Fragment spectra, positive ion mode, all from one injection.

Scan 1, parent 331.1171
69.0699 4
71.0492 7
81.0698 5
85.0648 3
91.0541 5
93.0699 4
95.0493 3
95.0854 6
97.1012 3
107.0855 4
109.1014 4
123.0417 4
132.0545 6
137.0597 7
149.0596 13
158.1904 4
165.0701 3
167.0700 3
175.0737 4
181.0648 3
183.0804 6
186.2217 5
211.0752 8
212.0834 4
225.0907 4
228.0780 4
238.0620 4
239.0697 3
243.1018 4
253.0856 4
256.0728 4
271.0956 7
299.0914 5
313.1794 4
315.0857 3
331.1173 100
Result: Ion formula C18H19O6+; adduct and structure open. RT 302 s.
Assigned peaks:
- 331.1173 C18H19O6+ (precursor)
- 315.0857 C17H15O6+ (loss of CH4)
- 299.0914 C17H15O5+ (loss of CH4O)
- 271.0956 C16H15O4+ (loss of C2H4O2)
- 256.0728 C15H12O4+•
- 253.0856 C16H13O3+ (loss of C2H6O3)
- 243.1018 C15H15O3+ (loss of C3H4O3)
- 239.0697 C15H11O3+ (loss of C3H8O3)
- 238.0620 C15H10O3+•
- 228.0780 C14H12O3+•
- 225.0907 C15H13O2+
- 212.0834 C14H12O2+•
- 211.0752 C14H11O2+
- 183.0804 C13H11O+
- 181.0648 C13H9O+
- 167.0700 C9H11O3+
- 165.0701 C13H9+
- 149.0596 C9H9O2+
- 137.0597 C8H9O2+
- 109.1014 C8H13+
- 107.0855 C8H11+
- 97.1012 C7H13+
- 95.0854 C7H11+
- 95.0493 C6H7O+
- 93.0699 C7H9+
- 91.0541 C7H7+
- 85.0648 C5H9O+
- 81.0698 C6H9+
- 71.0492 C4H7O+
- 69.0699 C5H9+

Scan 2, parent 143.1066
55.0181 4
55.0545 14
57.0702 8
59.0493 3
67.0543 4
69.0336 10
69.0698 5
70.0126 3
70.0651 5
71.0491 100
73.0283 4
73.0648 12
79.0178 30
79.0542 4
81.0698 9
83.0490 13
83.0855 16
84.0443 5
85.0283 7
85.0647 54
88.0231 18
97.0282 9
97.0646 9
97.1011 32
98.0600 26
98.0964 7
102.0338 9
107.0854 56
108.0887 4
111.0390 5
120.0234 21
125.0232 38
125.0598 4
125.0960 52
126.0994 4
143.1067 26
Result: Ion formula C8H15O2+; adduct and structure open. RT 296 s.
Assigned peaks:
- 143.1067 C8H15O2+ (precursor)
- 125.0960 C8H13O+ (loss of H2O)
- 107.0854 C8H11+ (loss of 2 H2O)
- 97.1011 C7H13+ (loss of CH2O2)
- 97.0646 C6H9O+ (loss of C2H6O)
- 85.0647 C5H9O+ (loss of C3H6O)
- 85.0283 C4H5O2+ (loss of C4H10)
- 83.0855 C6H11+ (loss of C2H4O2)
- 83.0490 C5H7O+ (loss of C3H8O)
- 81.0698 C6H9+ (loss of C2H6O2)
- 79.0542 C6H7+ (loss of C2H8O2)
- 73.0648 C4H9O+ (loss of C4H6O)
- 73.0283 C3H5O2+ (loss of C5H10)
- 71.0491 C4H7O+ (loss of C4H8O)
- 69.0698 C5H9+ (loss of C3H6O2)
- 69.0336 C4H5O+ (loss of C4H10O)
- 67.0543 C5H7+ (loss of C3H8O2)
- 57.0702 C4H9+ (loss of C4H6O2)
- 55.0545 C4H7+ (loss of C4H8O2)

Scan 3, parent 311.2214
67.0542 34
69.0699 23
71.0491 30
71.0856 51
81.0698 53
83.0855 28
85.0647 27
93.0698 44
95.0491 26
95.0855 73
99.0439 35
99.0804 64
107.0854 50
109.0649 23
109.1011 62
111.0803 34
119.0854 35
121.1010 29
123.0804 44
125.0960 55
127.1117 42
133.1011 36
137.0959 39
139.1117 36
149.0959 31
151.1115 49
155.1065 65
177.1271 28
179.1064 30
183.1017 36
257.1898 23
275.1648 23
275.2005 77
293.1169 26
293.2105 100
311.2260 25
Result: Ion formula C18H31O4+; adduct and structure open. RT 304 s.
Assigned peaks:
- 293.2105 C18H29O3+ (loss of H2O)
- 275.2005 C18H27O2+ (loss of 2 H2O)
- 257.1898 C18H25O+ (loss of 3 H2O)
- 183.1017 C10H15O3+
- 179.1064 C11H15O2+
- 177.1271 C12H17O+
- 155.1065 C9H15O2+
- 151.1115 C10H15O+
- 149.0959 C10H13O+
- 139.1117 C9H15O+
- 137.0959 C9H13O+
- 133.1011 C10H13+
- 127.1117 C8H15O+
- 125.0960 C8H13O+
- 123.0804 C8H11O+
- 121.1010 C9H13+
- 119.0854 C9H11+
- 111.0803 C7H11O+
- 109.1011 C8H13+
- 109.0649 C7H9O+
- 107.0854 C8H11+
- 99.0804 C6H11O+
- 99.0439 C5H7O2+
- 95.0855 C7H11+
- 95.0491 C6H7O+
- 93.0698 C7H9+
- 85.0647 C5H9O+
- 83.0855 C6H11+
- 81.0698 C6H9+
- 71.0856 C5H11+
- 71.0491 C4H7O+
- 69.0699 C5H9+
- 67.0542 C5H7+

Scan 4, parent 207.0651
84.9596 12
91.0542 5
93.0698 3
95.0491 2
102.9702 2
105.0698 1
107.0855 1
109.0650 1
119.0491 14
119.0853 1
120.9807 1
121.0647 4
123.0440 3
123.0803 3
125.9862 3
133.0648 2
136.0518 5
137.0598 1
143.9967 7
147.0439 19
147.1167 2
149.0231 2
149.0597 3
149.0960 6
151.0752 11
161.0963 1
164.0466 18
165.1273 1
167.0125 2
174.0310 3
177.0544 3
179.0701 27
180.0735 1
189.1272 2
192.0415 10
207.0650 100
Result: Ion formula C11H11O4+; adduct and structure open. RT 303 s.
Assigned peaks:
- 207.0650 C11H11O4+ (precursor)
- 192.0415 C10H8O4+•
- 179.0701 C10H11O3+ (loss of CO)
- 177.0544 C10H9O3+ (loss of CH2O)
- 174.0310 C10H6O3+•
- 164.0466 C9H8O3+•
- 151.0752 C9H11O2+ (loss of C2O2)
- 149.0597 C9H9O2+ (loss of C2H2O2)
- 149.0231 C8H5O3+ (loss of C3H6O)
- 147.0439 C9H7O2+ (loss of C2H4O2)
- 137.0598 C8H9O2+ (loss of C3H2O2)
- 136.0518 C8H8O2+•
- 133.0648 C9H9O+ (loss of C2H2O3)
- 123.0803 C8H11O+ (loss of C3O3)
- 123.0440 C7H7O2+ (loss of C4H4O2)
- 121.0647 C8H9O+ (loss of C3H2O3)
- 119.0853 C9H11+ (loss of C2O4)
- 119.0491 C8H7O+ (loss of C3H4O3)
- 109.0650 C7H9O+ (loss of C4H2O3)
- 107.0855 C8H11+ (loss of C3O4)
- 105.0698 C8H9+
- 95.0491 C6H7O+
- 93.0698 C7H9+
- 91.0542 C7H7+

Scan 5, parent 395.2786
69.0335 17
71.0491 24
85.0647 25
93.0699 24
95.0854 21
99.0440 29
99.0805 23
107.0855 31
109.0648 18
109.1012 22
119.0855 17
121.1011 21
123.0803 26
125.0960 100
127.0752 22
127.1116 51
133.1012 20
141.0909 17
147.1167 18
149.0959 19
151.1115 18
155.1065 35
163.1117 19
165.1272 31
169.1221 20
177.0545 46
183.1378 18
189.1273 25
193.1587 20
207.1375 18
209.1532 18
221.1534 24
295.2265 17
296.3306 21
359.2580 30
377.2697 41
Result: Ion formula C23H39O5+; adduct and structure open. RT 298 s.
Assigned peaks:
- 359.2580 C23H35O3+ (loss of 2 H2O)
- 295.2265 C18H31O3+
- 221.1534 C14H21O2+
- 209.1532 C13H21O2+
- 207.1375 C13H19O2+
- 193.1587 C13H21O+
- 189.1273 C13H17O+
- 183.1378 C11H19O2+
- 177.0545 C10H9O3+
- 169.1221 C10H17O2+
- 165.1272 C11H17O+
- 163.1117 C11H15O+
- 155.1065 C9H15O2+
- 151.1115 C10H15O+
- 149.0959 C10H13O+
- 147.1167 C11H15+
- 141.0909 C8H13O2+
- 133.1012 C10H13+
- 127.1116 C8H15O+
- 127.0752 C7H11O2+
- 125.0960 C8H13O+
- 123.0803 C8H11O+
- 121.1011 C9H13+
- 119.0855 C9H11+
- 109.1012 C8H13+
- 109.0648 C7H9O+
- 107.0855 C8H11+
- 99.0805 C6H11O+
- 99.0440 C5H7O2+
- 95.0854 C7H11+
- 93.0699 C7H9+
- 85.0647 C5H9O+
- 71.0491 C4H7O+
- 69.0335 C4H5O+

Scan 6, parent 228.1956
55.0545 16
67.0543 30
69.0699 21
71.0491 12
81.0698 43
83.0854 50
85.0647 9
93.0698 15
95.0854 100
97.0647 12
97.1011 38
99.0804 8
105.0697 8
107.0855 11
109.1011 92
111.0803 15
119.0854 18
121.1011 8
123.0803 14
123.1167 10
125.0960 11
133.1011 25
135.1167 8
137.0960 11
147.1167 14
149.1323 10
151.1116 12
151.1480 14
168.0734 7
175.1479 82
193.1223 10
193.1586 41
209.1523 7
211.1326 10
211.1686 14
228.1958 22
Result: Ion formula C13H26NO2+; adduct and structure open. RT 293 s.
Assigned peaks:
- 228.1958 C13H26NO2+ (precursor)
- 211.1686 C13H23O2+ (loss of NH3)
- 193.1586 C13H21O+ (loss of H2O + NH3)
- 175.1479 C13H19+ (loss of 2 H2O + NH3)
- 151.1480 C11H19+ (loss of C2H7NO2)
- 151.1116 C10H15O+ (loss of C3H11NO)
- 149.1323 C11H17+ (loss of C2H9NO2)
- 147.1167 C11H15+ (loss of C2H11NO2)
- 135.1167 C10H15+ (loss of C3H11NO2)
- 133.1011 C10H13+ (loss of C3H13NO2)
- 125.0960 C8H13O+
- 123.1167 C9H15+
- 123.0803 C8H11O+
- 121.1011 C9H13+
- 119.0854 C9H11+
- 111.0803 C7H11O+
- 109.1011 C8H13+
- 107.0855 C8H11+
- 105.0697 C8H9+
- 99.0804 C6H11O+
- 97.1011 C7H13+
- 97.0647 C6H9O+
- 95.0854 C7H11+
- 93.0698 C7H9+
- 85.0647 C5H9O+
- 83.0854 C6H11+
- 81.0698 C6H9+
- 71.0491 C4H7O+
- 69.0699 C5H9+
- 67.0543 C5H7+
- 55.0545 C4H7+

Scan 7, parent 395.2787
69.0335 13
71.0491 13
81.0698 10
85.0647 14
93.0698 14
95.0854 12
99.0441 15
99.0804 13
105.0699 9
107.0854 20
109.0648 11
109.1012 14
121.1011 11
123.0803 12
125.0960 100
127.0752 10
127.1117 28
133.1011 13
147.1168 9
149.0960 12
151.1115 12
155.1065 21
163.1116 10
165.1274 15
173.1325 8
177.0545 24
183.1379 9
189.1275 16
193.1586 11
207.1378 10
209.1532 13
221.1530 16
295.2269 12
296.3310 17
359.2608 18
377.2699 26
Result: Ion formula C23H39O5+; adduct and structure open. RT 309 s.
Assigned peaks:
- 295.2269 C18H31O3+
- 221.1530 C14H21O2+
- 209.1532 C13H21O2+
- 207.1378 C13H19O2+
- 193.1586 C13H21O+
- 189.1275 C13H17O+
- 183.1379 C11H19O2+
- 177.0545 C10H9O3+
- 173.1325 C13H17+
- 165.1274 C11H17O+
- 163.1116 C11H15O+
- 155.1065 C9H15O2+
- 151.1115 C10H15O+
- 149.0960 C10H13O+
- 147.1168 C11H15+
- 133.1011 C10H13+
- 127.1117 C8H15O+
- 127.0752 C7H11O2+
- 125.0960 C8H13O+
- 123.0803 C8H11O+
- 121.1011 C9H13+
- 109.1012 C8H13+
- 109.0648 C7H9O+
- 107.0854 C8H11+
- 105.0699 C8H9+
- 99.0804 C6H11O+
- 99.0441 C5H7O2+
- 95.0854 C7H11+
- 93.0698 C7H9+
- 85.0647 C5H9O+
- 81.0698 C6H9+
- 71.0491 C4H7O+
- 69.0335 C4H5O+

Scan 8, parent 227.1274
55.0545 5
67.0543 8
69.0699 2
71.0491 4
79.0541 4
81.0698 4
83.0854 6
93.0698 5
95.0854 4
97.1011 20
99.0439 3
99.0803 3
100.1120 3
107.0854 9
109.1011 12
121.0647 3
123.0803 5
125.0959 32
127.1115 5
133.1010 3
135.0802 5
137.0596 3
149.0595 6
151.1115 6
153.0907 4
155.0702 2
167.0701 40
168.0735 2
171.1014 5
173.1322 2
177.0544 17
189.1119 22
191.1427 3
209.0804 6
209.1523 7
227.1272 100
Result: Ion formula C12H19O4+; adduct and structure open. Possibly formed in the source. RT 287 s.
Assigned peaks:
- 227.1272 C12H19O4+ (precursor)
- 189.1119 C9H17O4+ (loss of C3H2)
- 171.1014 C9H15O3+ (loss of C3H4O)
- 167.0701 C9H11O3+ (loss of C3H8O)
- 155.0702 C8H11O3+ (loss of C4H8O)
- 153.0907 C9H13O2+ (loss of C3H6O2)
- 151.1115 C10H15O+ (loss of C2H4O3)
- 149.0595 C9H9O2+ (loss of C3H10O2)
- 137.0596 C8H9O2+ (loss of C4H10O2)
- 135.0802 C9H11O+ (loss of C3H8O3)
- 133.1010 C10H13+ (loss of C2H6O4)
- 127.1115 C8H15O+
- 125.0959 C8H13O+
- 123.0803 C8H11O+
- 121.0647 C8H9O+
- 109.1011 C8H13+
- 107.0854 C8H11+
- 99.0803 C6H11O+
- 99.0439 C5H7O2+
- 97.1011 C7H13+
- 95.0854 C7H11+
- 93.0698 C7H9+
- 83.0854 C6H11+
- 81.0698 C6H9+
- 79.0541 C6H7+
- 71.0491 C4H7O+
- 69.0699 C5H9+
- 67.0543 C5H7+
- 55.0545 C4H7+

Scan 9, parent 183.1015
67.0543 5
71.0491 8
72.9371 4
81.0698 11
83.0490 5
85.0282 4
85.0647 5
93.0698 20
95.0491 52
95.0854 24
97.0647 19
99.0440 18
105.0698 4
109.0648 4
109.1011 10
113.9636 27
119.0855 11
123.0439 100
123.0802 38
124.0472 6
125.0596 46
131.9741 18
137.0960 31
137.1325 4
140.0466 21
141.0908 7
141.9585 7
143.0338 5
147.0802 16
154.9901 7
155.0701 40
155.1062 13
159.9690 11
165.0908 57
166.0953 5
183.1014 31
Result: Ion formula C10H15O3+; adduct and structure open. RT 297 s.
Assigned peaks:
- 183.1014 C10H15O3+ (precursor)
- 165.0908 C10H13O2+ (loss of H2O)
- 155.1062 C9H15O2+ (loss of CO)
- 155.0701 C8H11O3+ (loss of C2H4)
- 147.0802 C10H11O+ (loss of 2 H2O)
- 141.0908 C8H13O2+ (loss of C2H2O)
- 140.0466 C7H8O3+•
- 137.0960 C9H13O+ (loss of CH2O2)
- 125.0596 C7H9O2+ (loss of C3H6O)
- 123.0802 C8H11O+ (loss of C2H4O2)
- 123.0439 C7H7O2+ (loss of C3H8O)
- 119.0855 C9H11+ (loss of CH2O2 + H2O)
- 109.1011 C8H13+ (loss of C2H2O3)
- 109.0648 C7H9O+ (loss of C3H6O2)
- 99.0440 C5H7O2+ (loss of C5H8O)
- 97.0647 C6H9O+ (loss of C4H6O2)
- 95.0854 C7H11+ (loss of C3H4O3)
- 95.0491 C6H7O+ (loss of C4H8O2)
- 93.0698 C7H9+ (loss of C3H6O3)
- 85.0647 C5H9O+ (loss of C5H6O2)
- 85.0282 C4H5O2+ (loss of C6H10O)
- 83.0490 C5H7O+
- 81.0698 C6H9+
- 71.0491 C4H7O+
- 67.0543 C5H7+

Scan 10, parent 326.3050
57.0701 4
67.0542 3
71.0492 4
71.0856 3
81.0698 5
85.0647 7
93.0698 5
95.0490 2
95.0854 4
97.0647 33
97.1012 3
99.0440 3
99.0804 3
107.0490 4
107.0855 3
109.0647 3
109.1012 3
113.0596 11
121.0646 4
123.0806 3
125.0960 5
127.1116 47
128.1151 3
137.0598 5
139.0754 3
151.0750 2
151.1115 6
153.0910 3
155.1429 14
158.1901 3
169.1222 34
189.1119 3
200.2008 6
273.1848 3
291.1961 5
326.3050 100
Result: Best ion formula, uncertain: C20H40NO2+. RT 291 s.
Assigned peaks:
- 326.3050 C20H40NO2+ (precursor)
- 200.2008 C12H26NO+
- 169.1222 C10H17O2+
- 158.1901 C10H24N+
- 155.1429 C10H19O+
- 153.0910 C9H13O2+
- 151.1115 C10H15O+
- 139.0754 C8H11O2+
- 127.1116 C8H15O+
- 125.0960 C8H13O+
- 123.0806 C8H11O+
- 121.0646 C8H9O+
- 113.0596 C6H9O2+
- 109.1012 C8H13+
- 109.0647 C7H9O+
- 107.0855 C8H11+
- 107.0490 C7H7O+
- 99.0804 C6H11O+
- 99.0440 C5H7O2+
- 97.1012 C7H13+
- 97.0647 C6H9O+
- 95.0854 C7H11+
- 95.0490 C6H7O+
- 93.0698 C7H9+
- 85.0647 C5H9O+
- 81.0698 C6H9+
- 71.0856 C5H11+
- 71.0492 C4H7O+
- 67.0542 C5H7+
- 57.0701 C4H9+

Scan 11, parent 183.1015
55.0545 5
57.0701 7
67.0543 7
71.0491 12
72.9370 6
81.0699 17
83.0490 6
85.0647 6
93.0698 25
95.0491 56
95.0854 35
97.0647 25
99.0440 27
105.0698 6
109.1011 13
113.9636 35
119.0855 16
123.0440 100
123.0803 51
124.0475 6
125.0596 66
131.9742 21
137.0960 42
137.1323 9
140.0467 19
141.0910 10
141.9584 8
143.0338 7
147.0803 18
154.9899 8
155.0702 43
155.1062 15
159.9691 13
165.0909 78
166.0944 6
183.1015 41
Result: Ion formula C10H15O3+; adduct and structure open. RT 309 s.
Assigned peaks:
- 183.1015 C10H15O3+ (precursor)
- 165.0909 C10H13O2+ (loss of H2O)
- 155.1062 C9H15O2+ (loss of CO)
- 155.0702 C8H11O3+ (loss of C2H4)
- 147.0803 C10H11O+ (loss of 2 H2O)
- 141.0910 C8H13O2+ (loss of C2H2O)
- 140.0467 C7H8O3+•
- 137.0960 C9H13O+ (loss of CH2O2)
- 125.0596 C7H9O2+ (loss of C3H6O)
- 123.0803 C8H11O+ (loss of C2H4O2)
- 123.0440 C7H7O2+ (loss of C3H8O)
- 119.0855 C9H11+ (loss of CH2O2 + H2O)
- 109.1011 C8H13+ (loss of C2H2O3)
- 105.0698 C8H9+ (loss of C2H6O3)
- 99.0440 C5H7O2+ (loss of C5H8O)
- 97.0647 C6H9O+ (loss of C4H6O2)
- 95.0854 C7H11+ (loss of C3H4O3)
- 95.0491 C6H7O+ (loss of C4H8O2)
- 93.0698 C7H9+ (loss of C3H6O3)
- 85.0647 C5H9O+ (loss of C5H6O2)
- 83.0490 C5H7O+
- 81.0699 C6H9+
- 71.0491 C4H7O+
- 67.0543 C5H7+
- 57.0701 C4H9+
- 55.0545 C4H7+

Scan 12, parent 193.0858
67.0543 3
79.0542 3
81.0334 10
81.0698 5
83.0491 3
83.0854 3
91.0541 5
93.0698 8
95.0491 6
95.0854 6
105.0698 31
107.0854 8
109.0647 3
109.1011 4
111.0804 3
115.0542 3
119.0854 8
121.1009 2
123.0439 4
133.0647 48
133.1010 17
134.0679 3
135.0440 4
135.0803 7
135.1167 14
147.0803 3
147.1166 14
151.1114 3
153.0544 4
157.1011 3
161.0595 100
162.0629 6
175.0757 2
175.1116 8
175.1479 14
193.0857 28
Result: Ion formula C11H13O3+; adduct and structure open. RT 295 s.
Assigned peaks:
- 193.0857 C11H13O3+ (precursor)
- 161.0595 C10H9O2+ (loss of CH4O)
- 153.0544 C8H9O3+ (loss of C3H4)
- 135.0803 C9H11O+ (loss of C2H2O2)
- 133.0647 C9H9O+ (loss of C2H4O2)
- 119.0854 C9H11+ (loss of C2H2O3)
- 109.1011 C8H13+ (loss of C3O3)
- 107.0854 C8H11+ (loss of C3H2O3)
- 105.0698 C8H9+ (loss of C3H4O3)
- 95.0854 C7H11+ (loss of C4H2O3)
- 95.0491 C6H7O+ (loss of C5H6O2)
- 93.0698 C7H9+
- 91.0541 C7H7+
- 81.0698 C6H9+
- 81.0334 C5H5O+

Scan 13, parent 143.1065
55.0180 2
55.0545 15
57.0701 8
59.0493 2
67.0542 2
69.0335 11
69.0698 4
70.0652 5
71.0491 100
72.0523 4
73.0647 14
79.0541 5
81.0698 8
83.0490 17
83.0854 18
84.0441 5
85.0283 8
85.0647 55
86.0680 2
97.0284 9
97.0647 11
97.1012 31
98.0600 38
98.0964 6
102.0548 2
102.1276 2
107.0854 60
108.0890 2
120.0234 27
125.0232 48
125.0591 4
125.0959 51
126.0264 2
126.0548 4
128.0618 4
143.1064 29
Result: Ion formula C8H15O2+; adduct and structure open. RT 309 s.
Assigned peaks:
- 143.1064 C8H15O2+ (precursor)
- 125.0959 C8H13O+ (loss of H2O)
- 107.0854 C8H11+ (loss of 2 H2O)
- 97.1012 C7H13+ (loss of CH2O2)
- 97.0647 C6H9O+ (loss of C2H6O)
- 85.0647 C5H9O+ (loss of C3H6O)
- 85.0283 C4H5O2+ (loss of C4H10)
- 83.0854 C6H11+ (loss of C2H4O2)
- 83.0490 C5H7O+ (loss of C3H8O)
- 81.0698 C6H9+ (loss of C2H6O2)
- 79.0541 C6H7+ (loss of C2H8O2)
- 73.0647 C4H9O+ (loss of C4H6O)
- 71.0491 C4H7O+ (loss of C4H8O)
- 69.0698 C5H9+ (loss of C3H6O2)
- 69.0335 C4H5O+ (loss of C4H10O)
- 57.0701 C4H9+ (loss of C4H6O2)
- 55.0545 C4H7+ (loss of C4H8O2)

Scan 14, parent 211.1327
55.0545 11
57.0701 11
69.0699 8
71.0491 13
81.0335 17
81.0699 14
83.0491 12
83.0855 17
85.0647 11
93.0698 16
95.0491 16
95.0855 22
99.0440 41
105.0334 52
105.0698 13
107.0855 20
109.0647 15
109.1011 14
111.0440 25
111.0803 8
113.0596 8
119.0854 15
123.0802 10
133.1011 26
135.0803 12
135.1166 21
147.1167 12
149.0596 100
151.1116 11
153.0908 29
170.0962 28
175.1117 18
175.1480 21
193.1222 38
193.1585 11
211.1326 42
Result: Ion formula C12H19O3+; adduct and structure open. RT 300 s.
Assigned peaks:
- 211.1326 C12H19O3+ (precursor)
- 193.1222 C12H17O2+ (loss of H2O)
- 175.1117 C12H15O+ (loss of 2 H2O)
- 153.0908 C9H13O2+ (loss of C3H6O)
- 151.1116 C10H15O+ (loss of C2H4O2)
- 149.0596 C9H9O2+ (loss of C3H10O)
- 147.1167 C11H15+ (loss of CH2O2 + H2O)
- 135.1166 C10H15+ (loss of C2H4O3)
- 135.0803 C9H11O+ (loss of C3H8O2)
- 133.1011 C10H13+ (loss of C2H6O3)
- 123.0802 C8H11O+ (loss of C4H8O2)
- 119.0854 C9H11+ (loss of C3H8O3)
- 113.0596 C6H9O2+ (loss of C6H10O)
- 111.0803 C7H11O+
- 111.0440 C6H7O2+
- 109.1011 C8H13+
- 109.0647 C7H9O+
- 107.0855 C8H11+
- 105.0698 C8H9+
- 105.0334 C7H5O+
- 99.0440 C5H7O2+
- 95.0855 C7H11+
- 95.0491 C6H7O+
- 93.0698 C7H9+
- 85.0647 C5H9O+
- 83.0855 C6H11+
- 83.0491 C5H7O+
- 81.0699 C6H9+
- 81.0335 C5H5O+
- 71.0491 C4H7O+
- 69.0699 C5H9+
- 57.0701 C4H9+
- 55.0545 C4H7+

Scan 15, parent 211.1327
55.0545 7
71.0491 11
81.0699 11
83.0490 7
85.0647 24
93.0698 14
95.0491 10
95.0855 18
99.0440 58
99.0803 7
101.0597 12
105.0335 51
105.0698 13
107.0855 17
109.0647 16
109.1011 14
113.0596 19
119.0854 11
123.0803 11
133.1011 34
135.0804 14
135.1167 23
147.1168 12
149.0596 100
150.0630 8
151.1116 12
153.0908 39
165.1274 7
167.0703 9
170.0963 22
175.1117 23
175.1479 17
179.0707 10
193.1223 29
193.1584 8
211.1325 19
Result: Ion formula C12H19O3+; adduct and structure open. RT 288 s.
Assigned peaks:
- 211.1325 C12H19O3+ (precursor)
- 193.1223 C12H17O2+ (loss of H2O)
- 175.1117 C12H15O+ (loss of 2 H2O)
- 167.0703 C9H11O3+ (loss of C3H8)
- 165.1274 C11H17O+ (loss of CH2O2)
- 153.0908 C9H13O2+ (loss of C3H6O)
- 151.1116 C10H15O+ (loss of C2H4O2)
- 149.0596 C9H9O2+ (loss of C3H10O)
- 147.1168 C11H15+ (loss of CH2O2 + H2O)
- 135.1167 C10H15+ (loss of C2H4O3)
- 135.0804 C9H11O+ (loss of C3H8O2)
- 133.1011 C10H13+ (loss of C2H6O3)
- 123.0803 C8H11O+ (loss of C4H8O2)
- 119.0854 C9H11+ (loss of C3H8O3)
- 113.0596 C6H9O2+ (loss of C6H10O)
- 109.1011 C8H13+
- 109.0647 C7H9O+
- 107.0855 C8H11+
- 105.0698 C8H9+
- 105.0335 C7H5O+
- 101.0597 C5H9O2+
- 99.0803 C6H11O+
- 99.0440 C5H7O2+
- 95.0855 C7H11+
- 95.0491 C6H7O+
- 93.0698 C7H9+
- 85.0647 C5H9O+
- 83.0490 C5H7O+
- 81.0699 C6H9+
- 71.0491 C4H7O+
- 55.0545 C4H7+

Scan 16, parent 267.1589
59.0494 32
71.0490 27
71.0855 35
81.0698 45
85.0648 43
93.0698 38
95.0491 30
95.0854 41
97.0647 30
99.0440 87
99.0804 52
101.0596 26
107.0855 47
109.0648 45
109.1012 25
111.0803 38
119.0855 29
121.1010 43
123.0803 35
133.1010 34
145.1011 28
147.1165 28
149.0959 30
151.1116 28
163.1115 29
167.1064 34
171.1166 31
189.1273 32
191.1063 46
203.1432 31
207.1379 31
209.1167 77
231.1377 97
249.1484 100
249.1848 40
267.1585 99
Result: Ion formula C15H23O4+; adduct and structure open. RT 296 s.
Assigned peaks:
- 267.1585 C15H23O4+ (precursor)
- 249.1484 C15H21O3+ (loss of H2O)
- 231.1377 C15H19O2+ (loss of 2 H2O)
- 209.1167 C12H17O3+ (loss of C3H6O)
- 207.1379 C13H19O2+ (loss of C2H4O2)
- 203.1432 C14H19O+ (loss of CH2O2 + H2O)
- 191.1063 C12H15O2+ (loss of C3H8O2)
- 189.1273 C13H17O+ (loss of C2H6O3)
- 171.1166 C13H15+ (loss of C2H8O4)
- 167.1064 C10H15O2+
- 163.1115 C11H15O+
- 151.1116 C10H15O+
- 149.0959 C10H13O+
- 147.1165 C11H15+
- 145.1011 C11H13+
- 133.1010 C10H13+
- 123.0803 C8H11O+
- 121.1010 C9H13+
- 119.0855 C9H11+
- 111.0803 C7H11O+
- 109.1012 C8H13+
- 109.0648 C7H9O+
- 107.0855 C8H11+
- 101.0596 C5H9O2+
- 99.0804 C6H11O+
- 99.0440 C5H7O2+
- 97.0647 C6H9O+
- 95.0854 C7H11+
- 95.0491 C6H7O+
- 93.0698 C7H9+
- 85.0648 C5H9O+
- 81.0698 C6H9+
- 71.0855 C5H11+
- 71.0490 C4H7O+
- 59.0494 C3H7O+

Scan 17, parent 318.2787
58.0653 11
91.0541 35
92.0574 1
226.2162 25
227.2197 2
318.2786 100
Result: Ion formula C21H36NO+; adduct and structure open. RT 294 s.
Assigned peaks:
- 318.2786 C21H36NO+ (precursor)
- 226.2162 C14H28NO+ (loss of C7H8)
- 91.0541 C7H7+
- 58.0653 C3H8N+

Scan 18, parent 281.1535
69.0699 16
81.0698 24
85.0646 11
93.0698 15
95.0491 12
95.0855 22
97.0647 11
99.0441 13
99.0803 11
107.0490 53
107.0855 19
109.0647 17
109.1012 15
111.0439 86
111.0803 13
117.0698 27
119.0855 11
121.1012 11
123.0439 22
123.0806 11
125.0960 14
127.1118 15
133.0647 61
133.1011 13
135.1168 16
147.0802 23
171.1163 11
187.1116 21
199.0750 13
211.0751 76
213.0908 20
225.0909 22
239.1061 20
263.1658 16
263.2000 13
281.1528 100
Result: Best ion formula, uncertain: C19H21O2+. RT 304 s.
Assigned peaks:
- 281.1528 C19H21O2+ (precursor)
- 239.1061 C16H15O2+ (loss of C3H6)
- 225.0909 C15H13O2+ (loss of C4H8)
- 213.0908 C14H13O2+ (loss of C5H8)
- 211.0751 C14H11O2+ (loss of C5H10)
- 199.0750 C13H11O2+ (loss of C6H10)
- 187.1116 C13H15O+ (loss of C6H6O)
- 171.1163 C13H15+
- 147.0802 C10H11O+
- 135.1168 C10H15+
- 133.1011 C10H13+
- 133.0647 C9H9O+
- 127.1118 C8H15O+
- 125.0960 C8H13O+
- 123.0806 C8H11O+
- 123.0439 C7H7O2+
- 121.1012 C9H13+
- 119.0855 C9H11+
- 117.0698 C9H9+
- 111.0803 C7H11O+
- 111.0439 C6H7O2+
- 109.1012 C8H13+
- 109.0647 C7H9O+
- 107.0855 C8H11+
- 107.0490 C7H7O+
- 99.0803 C6H11O+
- 99.0441 C5H7O2+
- 97.0647 C6H9O+
- 95.0855 C7H11+
- 95.0491 C6H7O+
- 93.0698 C7H9+
- 85.0646 C5H9O+
- 81.0698 C6H9+
- 69.0699 C5H9+

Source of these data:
Source given for the study: built environment
Acquired on: Q Exactive
Extract: 50% ethanol
Setting: teaching building
Surface location: elevator_callButton
Method: C18 positive ESI Q Exactive Plus
Material: metal surface swab
Project: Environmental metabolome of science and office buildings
Keywords: built environment
